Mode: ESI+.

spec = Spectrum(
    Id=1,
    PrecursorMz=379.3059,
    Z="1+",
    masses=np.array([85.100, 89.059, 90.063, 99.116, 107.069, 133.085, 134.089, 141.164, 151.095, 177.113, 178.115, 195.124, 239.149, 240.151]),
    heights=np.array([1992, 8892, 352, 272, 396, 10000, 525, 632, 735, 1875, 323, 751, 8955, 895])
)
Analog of Laureth-5 (CCCCCCCCCCCCOCCOCCOCCOCCOCCO); mass difference -28.0313, -C2H4. (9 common, 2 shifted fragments) Ion C20H43O6+, neutral C20H42O6. Suggests C2H4 fewer (chain two carbons shorter). It comes off at 4.9 min.
Assigned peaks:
  85.100 = C6H13+
  89.059 = C4H9O2+
  133.085 = C6H13O3+
  141.164 = C10H21+
  177.113 = C8H17O4+
  195.124 = C8H19O5+
  239.149 = C10H23O6+

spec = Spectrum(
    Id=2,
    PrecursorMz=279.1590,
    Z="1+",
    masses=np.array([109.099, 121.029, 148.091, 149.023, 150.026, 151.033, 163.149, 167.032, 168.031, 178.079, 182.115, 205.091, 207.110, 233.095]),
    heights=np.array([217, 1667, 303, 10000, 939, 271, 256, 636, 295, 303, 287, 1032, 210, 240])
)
Likely formula C16H22O4 ([M+H]+, ion C16H23O4+). It comes off at 5.3 min.
Assigned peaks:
  121.029 = C7H5O2+
  149.023 = C8H5O3+
Structure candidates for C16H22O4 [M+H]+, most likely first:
  Diisobutyl phthalate, CC(C)COC(=O)c1ccccc1C(=O)OCC(C)C (13%)
  Dibutyl phthalate, CCCCOC(=O)c1ccccc1C(=O)OCCCC (4%)
  something else (83%)

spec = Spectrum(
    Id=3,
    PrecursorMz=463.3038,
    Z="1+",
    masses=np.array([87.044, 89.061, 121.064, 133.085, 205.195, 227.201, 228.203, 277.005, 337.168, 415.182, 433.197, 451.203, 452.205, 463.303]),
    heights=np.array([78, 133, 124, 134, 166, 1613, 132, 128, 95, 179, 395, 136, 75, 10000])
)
Likely formula C25H44O6 ([M+Na]+, ion C25H44NaO6+). This ion alone may not settle the call. It comes off at 5.6 min.
Assigned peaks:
  87.044 = C4H7O2+
  205.195 = C15H25+
  227.201 = C14H27O2+
  463.303 = precursor

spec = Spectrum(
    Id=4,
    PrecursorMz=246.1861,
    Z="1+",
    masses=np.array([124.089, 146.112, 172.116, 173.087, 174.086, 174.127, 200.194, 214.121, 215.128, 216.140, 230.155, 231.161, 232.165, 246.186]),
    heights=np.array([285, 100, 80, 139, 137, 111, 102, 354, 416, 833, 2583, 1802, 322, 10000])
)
Likely formula C16H23NO ([M+H]+, ion C16H24NO+). It comes off at 5.7 min.
Assigned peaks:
  174.127 = C12H16N+ loss of C4H8O
  216.140 = C14H18NO+ loss of C2H6
  230.155 = C15H20NO+ loss of CH4
  231.161 = C15H21NO+•
  246.186 = precursor
Structure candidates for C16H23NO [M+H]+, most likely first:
  5,7-ditert-butyl-2-methyl-1,3-benzoxazole, Cc1nc2cc(C(C)(C)C)cc(C(C)(C)C)c2o1 (33%)
  6,8-ditert-butyl-2H-pyrano[2,3-c]pyridine, CC(C)(C)c1cc2c(c(C(C)(C)C)n1)OCC=C2 (4%)
  something else (63%)

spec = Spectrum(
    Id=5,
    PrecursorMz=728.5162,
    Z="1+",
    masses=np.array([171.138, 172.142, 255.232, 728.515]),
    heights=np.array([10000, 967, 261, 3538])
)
Likely formula C36H70O13 ([M+NH4]+, ion C36H74NO13+). It comes off at 6.3 min.
Assigned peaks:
  171.138 = C10H19O2+
  728.515 = precursor
Structure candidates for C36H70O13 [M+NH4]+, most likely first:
  CCCCCCCC(=O)OCCOCCOCCOCCOCCOCCOCCOCCOCCOCCOC(=O)CCCCCCC (45%)
  CCCCCCCC(=O)OCCOCCOCCOCCOCCOCCOCCOCCOCCOCCOC(=O)C(CC)CCCC (15%)
  CCCCC(CC)C(=O)OCCOCCOCCOCCOCCOCCOCCOCCOCCOCCOC(=O)C(CC)CCCC (4%)
  something else (36%)

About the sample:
Acquired on: maXis
Method: RP C18 LC-MS/MS positive, maXis qTOF
Run type: blank
Data set: AMG 500 antibiotics 09222016
